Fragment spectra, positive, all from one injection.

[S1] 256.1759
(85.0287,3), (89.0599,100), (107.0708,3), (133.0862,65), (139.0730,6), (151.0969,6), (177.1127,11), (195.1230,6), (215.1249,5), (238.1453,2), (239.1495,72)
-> [M+NH4]+ of C10H22O6: pentaethylene glycol, OCCOCCOCCOCCOCCO. Likely class: Organooxygen compounds. Confidence 0.91. Retention 1.7 min.
Ranked candidates for C10H22O6 [M+NH4]+: pentaethylene glycol, OCCOCCOCCOCCOCCO 91% | something else 9%
Fragment ions: 239.1495: C10H23O6+ | 195.1230: C8H19O5+ (*OCCOCCOCCOCCO) | 177.1127: C8H17O4+ (*CCOCCOCCOCCO) | 151.0969: C6H15O4+ (*OCCOCCOCCO) | 89.0599: C4H9O2+ (*CCOCCO)

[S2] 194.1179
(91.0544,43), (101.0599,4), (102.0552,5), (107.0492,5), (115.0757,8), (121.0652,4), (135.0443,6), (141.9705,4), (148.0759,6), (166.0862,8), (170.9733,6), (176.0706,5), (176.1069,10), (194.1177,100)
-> Composition C11H16NO2+; not identified further. Confidence 0.99. Retention 1.7 min.
Fragment ions: 194.1177: C11H16NO2+ precursor | 176.1069: C11H14NO+ | 166.0862: C9H12NO2+ | 148.0759: C9H10NO+ | 135.0443: C8H7O2+ | 121.0652: C8H9O+ | 115.0757: C6H11O2+ | 107.0492: C7H7O+ | 102.0552: C4H8NO2+ | 101.0599: C5H9O2+ | 91.0544: C7H7+

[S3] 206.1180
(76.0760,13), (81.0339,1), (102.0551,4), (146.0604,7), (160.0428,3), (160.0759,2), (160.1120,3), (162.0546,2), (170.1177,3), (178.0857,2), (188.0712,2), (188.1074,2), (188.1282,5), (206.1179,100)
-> Composition C12H16NO2+; not identified further. Confidence 0.93. Retention 1.7 min.
Fragment ions: 206.1179: C12H16NO2+ precursor | 188.1074: C12H14NO+ | 178.0857: C10H12NO2+ | 162.0546: C9H8NO2+ | 160.1120: C11H14N+ | 160.0759: C10H10NO+ | 146.0604: C9H8NO+ | 102.0551: C4H8NO2+ | 81.0339: C5H5O+ | 76.0760: C3H10NO+

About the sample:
Source given for the study: environmental samples
Mass spectrometer: Q Exactive
Material: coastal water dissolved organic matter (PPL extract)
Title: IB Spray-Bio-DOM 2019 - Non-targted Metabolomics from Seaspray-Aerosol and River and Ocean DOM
